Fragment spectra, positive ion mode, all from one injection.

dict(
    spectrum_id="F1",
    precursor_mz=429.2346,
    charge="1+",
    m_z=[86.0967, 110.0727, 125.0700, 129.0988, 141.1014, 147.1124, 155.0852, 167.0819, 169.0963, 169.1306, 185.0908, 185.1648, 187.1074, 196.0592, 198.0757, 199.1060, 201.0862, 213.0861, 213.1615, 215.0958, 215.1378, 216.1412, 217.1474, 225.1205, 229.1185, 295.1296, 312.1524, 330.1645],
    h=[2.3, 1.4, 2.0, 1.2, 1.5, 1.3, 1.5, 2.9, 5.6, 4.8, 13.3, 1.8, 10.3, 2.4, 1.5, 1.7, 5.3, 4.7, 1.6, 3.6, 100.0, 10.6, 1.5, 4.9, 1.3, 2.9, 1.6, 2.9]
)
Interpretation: Ion C19H33N4O7+, likely [M+H]+ of C19H32N4O7; structure open. Class: Polypeptides. It comes off at 2.7 min.
Peak assignments: 169.0963 C8H13N2O2+; 185.0908 C8H13N2O3+; 187.1074 C8H15N2O3+; 201.0862 C8H13N2O4+; 213.0861 C9H13N2O4+; 215.1378 C10H19N2O3+
Ranked candidates for C19H32N4O7 [M+H]+: 16% CC(C)C(N)C(=O)NC(CC(=O)O)C(=O)N1CCCC1C(=O)NC(C(=O)O)C(C)C (in silico); 84% none of these

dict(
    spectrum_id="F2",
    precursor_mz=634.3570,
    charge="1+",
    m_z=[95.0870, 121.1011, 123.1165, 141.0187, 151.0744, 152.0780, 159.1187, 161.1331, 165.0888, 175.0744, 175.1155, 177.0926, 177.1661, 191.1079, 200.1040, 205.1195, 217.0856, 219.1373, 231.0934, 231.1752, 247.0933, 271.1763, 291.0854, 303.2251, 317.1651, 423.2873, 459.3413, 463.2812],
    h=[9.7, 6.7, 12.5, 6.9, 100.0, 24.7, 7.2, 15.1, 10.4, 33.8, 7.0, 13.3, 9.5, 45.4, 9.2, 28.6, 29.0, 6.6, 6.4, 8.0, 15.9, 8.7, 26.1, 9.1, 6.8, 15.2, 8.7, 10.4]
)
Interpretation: Ion C34H52NO10+, likely [M+NH4]+ of C34H48O10; structure open. It comes off at 6.6 min.
Peak assignments: 121.1011 C9H13+; 123.1165 C9H15+; 141.0187 C6H5O4+; 151.0744 C9H11O2+; 161.1331 C12H17+; 175.0744 C11H11O2+; 217.0856 C13H13O3+; 219.1373 C14H19O2+; 231.1752 C16H23O+; 291.0854 C15H15O6+; 423.2873 C28H39O3+

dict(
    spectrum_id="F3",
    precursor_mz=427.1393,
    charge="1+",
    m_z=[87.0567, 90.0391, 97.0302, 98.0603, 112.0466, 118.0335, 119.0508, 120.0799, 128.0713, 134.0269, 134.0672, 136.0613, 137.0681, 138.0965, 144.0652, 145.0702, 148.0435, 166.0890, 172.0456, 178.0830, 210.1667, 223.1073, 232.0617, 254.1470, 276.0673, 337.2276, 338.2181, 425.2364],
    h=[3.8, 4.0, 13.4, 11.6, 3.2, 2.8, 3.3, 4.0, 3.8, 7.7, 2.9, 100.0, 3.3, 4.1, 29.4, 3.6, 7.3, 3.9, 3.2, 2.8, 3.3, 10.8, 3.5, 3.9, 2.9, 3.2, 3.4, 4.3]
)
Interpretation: Ion C16H23N6O6S+, likely [M+H]+ of C16H22N6O6S; structure open. Class: 5'-deoxyribonucleosides. It comes off at 2.5 min.
Peak assignments: 98.0603 C5H8NO+; 120.0799 C8H10N+; 134.0269 C4H8NO2S+; 144.0652 C6H10NO3+; 148.0435 C5H10NO2S+; 223.1073 C11H15N2O3+
Ranked candidates for C16H22N6O6S [M+H]+: 21% CC(=O)NC(CCSCC1OC(n2cnc3c(N)ncnc32)C(O)C1O)C(=O)O (in silico); 79% none of these

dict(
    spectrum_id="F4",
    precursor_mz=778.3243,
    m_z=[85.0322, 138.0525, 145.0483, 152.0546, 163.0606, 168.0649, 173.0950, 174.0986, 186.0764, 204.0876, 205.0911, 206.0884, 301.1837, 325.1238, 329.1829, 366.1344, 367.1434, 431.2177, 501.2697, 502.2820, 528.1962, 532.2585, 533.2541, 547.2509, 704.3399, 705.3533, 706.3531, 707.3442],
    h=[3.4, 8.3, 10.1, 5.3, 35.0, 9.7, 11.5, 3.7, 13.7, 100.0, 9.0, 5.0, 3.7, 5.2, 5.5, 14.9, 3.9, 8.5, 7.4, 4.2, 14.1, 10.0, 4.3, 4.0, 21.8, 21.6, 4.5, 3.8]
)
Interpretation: Unknown. It comes off at 2.5 min.

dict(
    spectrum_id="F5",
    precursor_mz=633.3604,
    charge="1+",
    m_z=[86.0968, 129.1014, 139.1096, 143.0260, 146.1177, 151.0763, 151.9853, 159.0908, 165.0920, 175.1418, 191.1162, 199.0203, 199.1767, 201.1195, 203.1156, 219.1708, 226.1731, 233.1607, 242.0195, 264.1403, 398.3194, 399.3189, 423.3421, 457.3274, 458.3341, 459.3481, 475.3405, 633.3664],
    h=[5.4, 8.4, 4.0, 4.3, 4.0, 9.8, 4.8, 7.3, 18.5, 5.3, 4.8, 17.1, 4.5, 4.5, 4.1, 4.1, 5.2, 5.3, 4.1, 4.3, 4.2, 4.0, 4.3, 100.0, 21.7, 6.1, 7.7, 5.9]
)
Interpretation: The ion is C33H54NaO10+. Class: Steroids and steroid derivatives. It comes off at 6.2 min.
Peak assignments: 199.0203 C6H8NaO6+; 219.1708 C13H24NaO+; 423.3421 C24H48NaO4+; 457.3274 C27H46NaO4+; 458.3341 C27H47NaO4+•; 459.3481 C29H47O4+; 633.3664 C33H54NaO10+ (precursor)

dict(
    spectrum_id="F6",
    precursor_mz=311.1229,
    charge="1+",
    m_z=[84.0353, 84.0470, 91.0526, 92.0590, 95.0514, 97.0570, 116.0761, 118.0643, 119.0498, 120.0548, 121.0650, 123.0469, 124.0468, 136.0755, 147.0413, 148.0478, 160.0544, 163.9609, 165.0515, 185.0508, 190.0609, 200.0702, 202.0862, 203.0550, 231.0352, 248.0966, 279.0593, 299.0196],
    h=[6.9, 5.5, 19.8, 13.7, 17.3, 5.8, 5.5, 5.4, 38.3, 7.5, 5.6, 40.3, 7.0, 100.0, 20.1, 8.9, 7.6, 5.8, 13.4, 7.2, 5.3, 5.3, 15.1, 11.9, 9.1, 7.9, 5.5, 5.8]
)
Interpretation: Ion C14H19N2O6+, likely [M+H]+ of C14H18N2O6; structure open. Class: Carboxylic acids and derivatives. It comes off at 1.3 min.
Peak assignments: 118.0643 C8H8N+; 119.0498 C8H7O+; 121.0650 C8H9O+; 136.0755 C8H10NO+; 200.0702 C12H10NO2+; 202.0862 C12H12NO2+; 203.0550 C8H11O6+
Ranked candidates for C14H18N2O6 [M+H]+: 25% Glutamyltyrosine, NC(CCC(=O)NC(Cc1ccc(O)cc1)C(=O)O)C(=O)O; 22% tyrosylglutamic acid, NC(Cc1ccc(O)cc1)C(=O)NC(CCC(=O)O)C(=O)O; 53% none of these

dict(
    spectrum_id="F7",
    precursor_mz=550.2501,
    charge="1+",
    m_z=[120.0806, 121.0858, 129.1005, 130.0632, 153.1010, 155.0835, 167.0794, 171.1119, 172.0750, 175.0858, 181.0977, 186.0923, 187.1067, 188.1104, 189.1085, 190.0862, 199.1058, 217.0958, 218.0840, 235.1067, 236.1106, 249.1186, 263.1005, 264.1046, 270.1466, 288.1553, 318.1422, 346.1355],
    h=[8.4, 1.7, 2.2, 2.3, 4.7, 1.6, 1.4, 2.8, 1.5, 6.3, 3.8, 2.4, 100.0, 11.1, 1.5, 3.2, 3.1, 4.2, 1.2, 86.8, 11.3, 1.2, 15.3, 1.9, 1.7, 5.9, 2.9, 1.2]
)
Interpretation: The ion is C25H36N5O9+. Class: Polypeptides. It comes off at 3.0 min.
Peak assignments: 120.0806 C8H10N+; 153.1010 C8H13N2O+; 175.0858 C10H11N2O+; 187.1067 C8H15N2O3+; 217.0958 C12H13N2O2+; 235.1067 C12H15N2O3+; 288.1553 C12H22N3O5+

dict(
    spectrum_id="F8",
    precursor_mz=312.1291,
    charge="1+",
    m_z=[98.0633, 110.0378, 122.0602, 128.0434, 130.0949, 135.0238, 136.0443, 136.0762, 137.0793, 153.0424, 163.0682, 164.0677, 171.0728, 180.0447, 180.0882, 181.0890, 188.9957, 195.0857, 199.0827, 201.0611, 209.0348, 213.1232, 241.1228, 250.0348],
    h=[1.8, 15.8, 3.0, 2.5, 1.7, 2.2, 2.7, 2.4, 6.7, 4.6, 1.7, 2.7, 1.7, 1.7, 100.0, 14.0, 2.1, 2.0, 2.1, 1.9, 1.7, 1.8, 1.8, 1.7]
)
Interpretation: [M+H]+ of C12H17N5O5. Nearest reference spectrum N2,N2-Dimethylguanosine, CN(C)c1nc(=O)c2ncn(C3OC(CO)C(O)C3O)c2[nH]1; the fit is partial, so an isomer is as likely. Compound class: Nucleosides, nucleotides, and analogues > Purine nucleosides. It comes off at 2.3 min.
Peak assignments: 180.0882 C7H10N5O+

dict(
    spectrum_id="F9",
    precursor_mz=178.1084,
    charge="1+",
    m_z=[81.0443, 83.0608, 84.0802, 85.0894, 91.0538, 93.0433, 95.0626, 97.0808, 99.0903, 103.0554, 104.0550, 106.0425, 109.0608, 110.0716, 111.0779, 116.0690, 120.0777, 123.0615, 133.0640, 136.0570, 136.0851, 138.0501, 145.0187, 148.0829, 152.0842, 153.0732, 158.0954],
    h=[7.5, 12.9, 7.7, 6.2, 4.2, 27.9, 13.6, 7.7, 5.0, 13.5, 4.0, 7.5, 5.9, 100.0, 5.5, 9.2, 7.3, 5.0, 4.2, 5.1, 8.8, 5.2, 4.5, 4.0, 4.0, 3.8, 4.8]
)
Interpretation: Ion C8H12N5+, likely [M+H]+ of C8H11N5; structure open. It comes off at 3.8 min.
Peak assignments: 81.0443 C4H5N2+ loss of C4H7N3; 83.0608 C4H7N2+ loss of C4H5N3; 84.0802 C5H10N+ loss of C3H2N4; 110.0716 C5H8N3+ loss of C3H4N2

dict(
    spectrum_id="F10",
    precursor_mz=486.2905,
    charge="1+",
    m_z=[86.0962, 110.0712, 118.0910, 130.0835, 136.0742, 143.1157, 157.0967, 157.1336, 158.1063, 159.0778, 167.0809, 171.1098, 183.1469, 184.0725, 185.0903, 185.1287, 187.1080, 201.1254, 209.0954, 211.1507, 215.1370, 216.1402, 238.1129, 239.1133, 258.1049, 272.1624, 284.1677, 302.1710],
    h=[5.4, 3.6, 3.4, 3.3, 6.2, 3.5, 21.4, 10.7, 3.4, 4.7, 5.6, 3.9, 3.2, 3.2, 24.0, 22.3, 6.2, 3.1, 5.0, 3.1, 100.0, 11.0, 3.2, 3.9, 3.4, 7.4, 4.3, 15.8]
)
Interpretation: Ion C22H40N5O7+, likely [M+H]+ of C22H39N5O7; structure open. Class: Polypeptides. It comes off at 3.1 min.
Peak assignments: 86.0962 C5H12N+; 157.0967 C7H13N2O2+; 157.1336 C8H17N2O+; 167.0809 C8H11N2O2+; 185.1287 C9H17N2O2+; 187.1080 C8H15N2O3+; 209.0954 C15H13O+; 302.1710 C13H24N3O5+
Ranked candidates for C22H39N5O7 [M+H]+: 9% CC(C)CC(N)C(=O)NC(C)C(=O)NC(CO)C(=O)N1CCCC1C(=O)NC(C(=O)O)C(C)C (in silico); 3% CC(C)CC(NC(=O)C(C)N)C(=O)NC(CO)C(=O)N1CCCC1C(=O)NC(C(=O)O)C(C)C (in silico); 88% none of these

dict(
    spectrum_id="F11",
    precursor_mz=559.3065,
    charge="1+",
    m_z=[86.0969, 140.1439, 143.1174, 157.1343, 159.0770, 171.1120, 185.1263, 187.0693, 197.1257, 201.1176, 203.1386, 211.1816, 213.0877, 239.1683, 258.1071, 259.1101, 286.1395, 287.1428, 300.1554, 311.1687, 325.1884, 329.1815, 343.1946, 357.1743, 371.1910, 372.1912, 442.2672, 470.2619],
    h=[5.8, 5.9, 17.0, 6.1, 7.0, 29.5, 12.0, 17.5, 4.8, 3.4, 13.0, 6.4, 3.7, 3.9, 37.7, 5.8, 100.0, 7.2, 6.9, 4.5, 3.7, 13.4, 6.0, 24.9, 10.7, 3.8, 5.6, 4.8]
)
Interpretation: Ion C24H43N6O9+, likely [M+H]+ of C24H42N6O9; structure open. Class: Carboxylic acids and derivatives. It comes off at 3.0 min.
Peak assignments: 86.0969 C5H12N+; 140.1439 C9H18N+; 143.1174 C7H15N2O+; 157.1343 C8H17N2O+; 159.0770 C6H11N2O3+; 171.1120 C8H15N2O2+; 187.0693 C5H9N5O3+•; 203.1386 C9H19N2O3+; 211.1816 C12H23N2O+; 258.1071 C10H16N3O5+; 286.1395 C12H20N3O5+; 300.1554 C13H22N3O5+; 371.1910 C16H27N4O6+; 470.2619 C21H36N5O7+ loss of C3H7NO2

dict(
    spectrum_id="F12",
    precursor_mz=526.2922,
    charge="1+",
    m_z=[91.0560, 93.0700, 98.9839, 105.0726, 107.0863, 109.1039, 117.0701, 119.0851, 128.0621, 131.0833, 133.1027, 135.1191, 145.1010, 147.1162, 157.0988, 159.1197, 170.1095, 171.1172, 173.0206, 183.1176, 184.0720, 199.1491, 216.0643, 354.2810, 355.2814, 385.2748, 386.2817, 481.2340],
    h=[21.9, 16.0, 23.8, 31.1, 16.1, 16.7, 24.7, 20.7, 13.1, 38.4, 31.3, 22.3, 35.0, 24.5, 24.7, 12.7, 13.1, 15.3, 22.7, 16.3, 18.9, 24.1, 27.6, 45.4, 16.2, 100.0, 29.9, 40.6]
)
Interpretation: The ion is C27H45NO7P+. Class: Glycerophospholipids. It comes off at 6.4 min.
Peak assignments: 93.0700 C7H9+; 98.9839 H4O4P+; 107.0863 C8H11+; 117.0701 C9H9+; 119.0851 C9H11+; 145.1010 C11H13+; 147.1162 C11H15+; 171.1172 C13H15+; 173.0206 C3H10O6P+; 183.1176 C14H15+; 184.0720 C5H15NO4P+; 199.1491 C15H19+; 354.2810 C24H36NO+; 385.2748 C25H37O3+; 386.2817 C21H41NO3P+; 481.2340 C25H38O7P+ loss of C2H7N

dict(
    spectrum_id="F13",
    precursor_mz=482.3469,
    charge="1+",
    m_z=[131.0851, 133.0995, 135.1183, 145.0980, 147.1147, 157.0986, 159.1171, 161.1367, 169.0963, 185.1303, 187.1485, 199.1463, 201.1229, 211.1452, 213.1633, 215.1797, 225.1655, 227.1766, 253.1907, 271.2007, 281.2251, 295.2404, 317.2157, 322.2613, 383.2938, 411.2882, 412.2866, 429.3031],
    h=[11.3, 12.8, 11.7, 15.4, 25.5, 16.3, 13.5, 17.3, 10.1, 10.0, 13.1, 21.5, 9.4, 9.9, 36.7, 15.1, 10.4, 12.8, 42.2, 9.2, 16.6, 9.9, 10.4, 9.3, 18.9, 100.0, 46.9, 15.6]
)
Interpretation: The ion is C27H48NO6+. Class: Steroids and steroid derivatives. It comes off at 5.7 min.
Peak assignments: 131.0851 C10H11+; 159.1171 C12H15+; 187.1485 C14H19+; 199.1463 C15H19+; 213.1633 C16H21+; 215.1797 C16H23+; 383.2938 C26H39O2+ loss of CH9NO4; 411.2882 C27H39O3+ loss of H9NO3; 412.2866 C26H38NO3+ loss of CH10O3

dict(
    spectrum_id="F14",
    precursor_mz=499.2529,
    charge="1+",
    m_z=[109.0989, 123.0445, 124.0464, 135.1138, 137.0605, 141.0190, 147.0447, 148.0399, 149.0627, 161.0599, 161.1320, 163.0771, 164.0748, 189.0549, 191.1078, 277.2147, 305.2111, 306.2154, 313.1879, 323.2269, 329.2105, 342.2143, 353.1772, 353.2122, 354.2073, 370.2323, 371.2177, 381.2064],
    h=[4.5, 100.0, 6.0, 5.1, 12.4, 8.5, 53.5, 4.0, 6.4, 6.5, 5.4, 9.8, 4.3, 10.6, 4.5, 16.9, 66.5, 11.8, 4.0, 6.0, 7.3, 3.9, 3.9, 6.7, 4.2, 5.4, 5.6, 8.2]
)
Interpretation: Ion C25H39O10+, likely [M+H]+ of C25H38O10; structure open. It comes off at 5.4 min.
Peak assignments: 123.0445 C7H7O2+; 137.0605 C8H9O2+; 141.0190 C6H5O4+; 147.0447 C9H7O2+; 161.0599 C10H9O2+; 161.1320 C12H17+; 189.0549 C11H9O3+; 277.2147 C18H29O2+; 305.2111 C19H29O3+; 329.2105 C21H29O3+; 353.2122 C23H29O3+; 381.2064 C24H29O4+

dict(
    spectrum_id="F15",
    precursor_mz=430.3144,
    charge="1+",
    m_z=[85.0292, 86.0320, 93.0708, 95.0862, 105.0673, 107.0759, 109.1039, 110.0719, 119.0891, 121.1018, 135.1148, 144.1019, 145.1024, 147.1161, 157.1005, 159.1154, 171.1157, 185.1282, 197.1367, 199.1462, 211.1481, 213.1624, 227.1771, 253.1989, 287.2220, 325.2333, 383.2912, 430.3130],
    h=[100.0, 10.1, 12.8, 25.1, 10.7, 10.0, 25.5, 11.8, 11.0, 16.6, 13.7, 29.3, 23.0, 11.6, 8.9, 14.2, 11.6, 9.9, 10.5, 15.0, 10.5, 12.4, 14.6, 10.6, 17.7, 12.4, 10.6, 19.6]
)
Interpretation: Fragments are those of a acylcarnitine. Mass fits CAR 16:1;O2, C23H43NO6, as [M+H]+. It comes off at 5.7 min.
Peak assignments: 85.0292 C4H5O2+; 93.0708 C7H9+; 95.0862 C7H11+; 121.1018 C9H13+; 144.1019 C7H14NO2+; 147.1161 C11H15+; 157.1005 C12H13+; 159.1154 C12H15+; 171.1157 C13H15+; 199.1462 C15H19+; 211.1481 C16H19+; 213.1624 C16H21+; 287.2220 C16H31O4+; 430.3130 C23H44NO6+ (precursor)

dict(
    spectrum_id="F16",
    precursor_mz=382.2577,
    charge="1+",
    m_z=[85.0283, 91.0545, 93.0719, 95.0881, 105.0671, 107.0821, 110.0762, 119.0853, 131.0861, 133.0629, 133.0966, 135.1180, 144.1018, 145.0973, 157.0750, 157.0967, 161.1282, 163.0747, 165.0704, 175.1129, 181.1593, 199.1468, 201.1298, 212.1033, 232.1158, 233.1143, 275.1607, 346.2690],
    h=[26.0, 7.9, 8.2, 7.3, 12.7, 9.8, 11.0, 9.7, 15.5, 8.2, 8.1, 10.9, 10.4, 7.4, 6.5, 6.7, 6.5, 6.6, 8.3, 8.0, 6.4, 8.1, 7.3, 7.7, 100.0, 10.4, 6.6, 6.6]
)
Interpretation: The ion is C21H36NO5+. It comes off at 5.4 min.
Peak assignments: 85.0283 C4H5O2+; 91.0545 C7H7+; 119.0853 C9H11+; 131.0861 C10H11+; 144.1018 C7H14NO2+; 163.0747 C10H11O2+; 165.0704 C13H9+; 181.1593 C12H21O+; 199.1468 C15H19+; 232.1158 C10H18NO5+

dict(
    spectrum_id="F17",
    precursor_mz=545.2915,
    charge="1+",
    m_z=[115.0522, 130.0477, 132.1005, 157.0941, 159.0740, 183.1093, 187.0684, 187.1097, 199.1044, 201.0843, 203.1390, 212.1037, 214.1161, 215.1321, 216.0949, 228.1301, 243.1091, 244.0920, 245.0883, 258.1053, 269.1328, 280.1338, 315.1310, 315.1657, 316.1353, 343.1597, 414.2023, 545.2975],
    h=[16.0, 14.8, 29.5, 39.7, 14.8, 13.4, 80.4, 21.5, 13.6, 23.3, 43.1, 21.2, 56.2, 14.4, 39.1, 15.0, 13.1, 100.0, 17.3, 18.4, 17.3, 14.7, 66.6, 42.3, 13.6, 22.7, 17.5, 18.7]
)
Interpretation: Ion C23H41N6O9+, likely [M+H]+ of C23H40N6O9; structure open. It comes off at 3.1 min.
Peak assignments: 183.1093 C4H15N4O4+; 187.0684 C5H9N5O3+•; 187.1097 C11H13N3+•; 199.1044 C4H15N4O5+; 201.0843 C6H11N5O3+•; 203.1390 C9H19N2O3+; 214.1161 C7H14N6O2+•; 228.1301 C5H18N5O5+; 243.1091 C9H15N4O4+; 244.0920 C9H14N3O5+; 245.0883 C8H13N4O5+; 280.1338 C18H18NO2+; 343.1597 C14H23N4O6+; 414.2023 C22H28N3O5+; 545.2975 C23H41N6O9+ (precursor)

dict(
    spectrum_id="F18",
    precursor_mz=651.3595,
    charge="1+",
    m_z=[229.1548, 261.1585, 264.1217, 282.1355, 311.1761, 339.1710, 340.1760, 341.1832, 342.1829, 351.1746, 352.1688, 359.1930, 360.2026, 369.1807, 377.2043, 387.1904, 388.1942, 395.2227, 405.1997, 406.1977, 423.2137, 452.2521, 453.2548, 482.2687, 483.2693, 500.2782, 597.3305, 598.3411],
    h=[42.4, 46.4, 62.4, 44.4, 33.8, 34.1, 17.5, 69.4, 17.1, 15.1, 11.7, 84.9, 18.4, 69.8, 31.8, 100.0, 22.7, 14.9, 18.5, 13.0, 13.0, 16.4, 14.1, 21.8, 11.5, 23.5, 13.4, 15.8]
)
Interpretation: Ion C32H51N4O10+, likely [M+H]+ of C32H50N4O10; structure open. Class: Carboxylic acids and derivatives. It comes off at 4.1 min.
Peak assignments: 229.1548 C11H21N2O3+; 261.1585 C15H21N2O2+; 264.1217 C14H18NO4+; 282.1355 C17H18N2O2+•; 311.1761 C19H23N2O2+; 339.1710 C20H23N2O3+; 340.1760 C17H26NO6+; 360.2026 C17H30NO7+; 369.1807 C21H25N2O4+; 387.1904 C21H27N2O5+; 395.2227 C25H31O4+; 406.1977 C20H28N3O6+; 423.2137 C21H31N2O7+; 453.2548 C18H37N4O9+; 482.2687 C20H40N3O10+; 483.2693 C24H39N2O8+; 597.3305 C32H45N4O7+ loss of 3 H2O; 598.3411 C30H50N2O10+•
Ranked candidates for C32H50N4O10 [M+H]+: 18% CC(C)CC(NC(=O)C(Cc1ccccc1)NCC(=O)C(O)C(O)C(O)CO)C(=O)NC(CC(C)C)C(=O)N1CCCC1C(=O)O (in silico); 82% none of these

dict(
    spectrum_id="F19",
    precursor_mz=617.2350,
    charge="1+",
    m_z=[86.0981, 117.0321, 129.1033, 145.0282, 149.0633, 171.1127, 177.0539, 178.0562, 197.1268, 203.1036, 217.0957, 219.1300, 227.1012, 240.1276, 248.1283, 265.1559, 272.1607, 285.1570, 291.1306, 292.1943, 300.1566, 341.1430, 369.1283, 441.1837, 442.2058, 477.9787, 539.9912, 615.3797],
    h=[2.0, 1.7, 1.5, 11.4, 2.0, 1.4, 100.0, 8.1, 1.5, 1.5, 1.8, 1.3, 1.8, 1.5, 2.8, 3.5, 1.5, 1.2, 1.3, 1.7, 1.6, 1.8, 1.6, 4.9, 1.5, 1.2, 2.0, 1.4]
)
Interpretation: Ion C30H37N2O12+, likely [M+H]+ of C30H36N2O12; structure open. It comes off at 3.5 min.
Peak assignments: 145.0282 C9H5O2+; 177.0539 C10H9O3+; 441.1837 C20H29N2O9+
Ranked candidates for C30H36N2O12 [M+H]+: 20% COc1cc(C=CC(=O)NCCCCNC(=O)C=Cc2ccc(OC3OC(C(=O)O)C(O)C(O)C3O)c(OC)c2)ccc1O (in silico); 80% none of these

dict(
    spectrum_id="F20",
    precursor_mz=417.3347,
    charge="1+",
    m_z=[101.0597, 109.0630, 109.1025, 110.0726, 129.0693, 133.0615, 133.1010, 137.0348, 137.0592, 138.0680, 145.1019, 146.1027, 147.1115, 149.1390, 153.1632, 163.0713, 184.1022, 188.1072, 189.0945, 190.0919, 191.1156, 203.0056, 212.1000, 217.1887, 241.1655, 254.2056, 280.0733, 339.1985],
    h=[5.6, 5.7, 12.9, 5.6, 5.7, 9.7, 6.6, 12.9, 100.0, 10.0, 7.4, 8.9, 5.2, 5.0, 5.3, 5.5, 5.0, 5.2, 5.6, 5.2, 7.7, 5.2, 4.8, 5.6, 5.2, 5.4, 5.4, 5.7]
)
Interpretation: The ion is C27H45O3+. It comes off at 6.3 min.
Peak assignments: 101.0597 C5H9O2+; 129.0693 C10H9+; 133.1010 C10H13+; 137.0592 C8H9O2+; 145.1019 C11H13+; 153.1632 C11H21+

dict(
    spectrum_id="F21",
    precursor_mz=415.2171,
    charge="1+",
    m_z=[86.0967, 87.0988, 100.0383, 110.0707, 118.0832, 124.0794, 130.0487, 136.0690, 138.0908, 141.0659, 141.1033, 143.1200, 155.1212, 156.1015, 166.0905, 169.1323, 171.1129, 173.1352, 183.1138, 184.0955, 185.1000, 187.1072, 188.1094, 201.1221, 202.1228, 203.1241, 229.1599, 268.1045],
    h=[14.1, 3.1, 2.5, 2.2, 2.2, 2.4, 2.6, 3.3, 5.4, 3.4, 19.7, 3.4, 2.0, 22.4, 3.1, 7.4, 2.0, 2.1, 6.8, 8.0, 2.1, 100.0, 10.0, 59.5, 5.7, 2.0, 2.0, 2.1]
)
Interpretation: Ion C18H31N4O7+, likely [M+H]+ of C18H30N4O7; structure open. Class: Polypeptides. It comes off at 2.7 min.
Peak assignments: 86.0967 C5H12N+; 138.0908 C8H12NO+; 156.1015 C8H14NO2+; 169.1323 C9H17N2O+; 183.1138 C9H15N2O2+; 184.0955 C9H14NO3+; 187.1072 C8H15N2O3+; 201.1221 C9H17N2O3+
Ranked candidates for C18H30N4O7 [M+H]+: 8% CCC(C)C(NC(=O)C(N)CC(=O)O)C(=O)N1CCCC1C(=O)NC(C)C(=O)O (in silico); 4% CC(C)CC(NC(=O)C(N)CC(=O)O)C(=O)N1CCCC1C(=O)NC(C)C(=O)O (in silico); 88% none of these

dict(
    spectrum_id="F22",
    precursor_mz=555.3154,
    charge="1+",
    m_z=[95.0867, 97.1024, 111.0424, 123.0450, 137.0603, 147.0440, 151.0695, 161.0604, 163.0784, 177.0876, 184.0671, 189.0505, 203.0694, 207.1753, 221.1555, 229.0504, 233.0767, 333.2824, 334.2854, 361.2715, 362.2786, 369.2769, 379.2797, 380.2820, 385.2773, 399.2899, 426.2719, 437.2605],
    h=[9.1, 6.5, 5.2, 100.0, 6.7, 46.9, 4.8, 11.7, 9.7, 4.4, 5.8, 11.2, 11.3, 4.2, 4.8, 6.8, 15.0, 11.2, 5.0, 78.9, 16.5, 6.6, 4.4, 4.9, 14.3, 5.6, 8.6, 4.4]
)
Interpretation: Ion C29H47O10+, likely [M+H]+ of C29H46O10; structure open. It comes off at 6.4 min.
Peak assignments: 123.0450 C7H7O2+; 137.0603 C8H9O2+; 147.0440 C9H7O2+; 161.0604 C10H9O2+; 203.0694 C12H11O3+; 207.1753 C14H23O+; 229.0504 C13H9O4+; 361.2715 C23H37O3+; 362.2786 C23H38O3+•; 369.2769 C25H37O2+; 399.2899 C26H39O3+

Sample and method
Sample origin: Mus musculus
Instrument: maXis
Method: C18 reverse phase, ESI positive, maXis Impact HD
Material: ileum
Extract: methanol-water (7:3)
Health: healthy
Background: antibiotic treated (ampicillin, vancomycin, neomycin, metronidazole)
Treatment: gavage of Taurocholic acid
Data set: Antibiotic Mice All Tissue
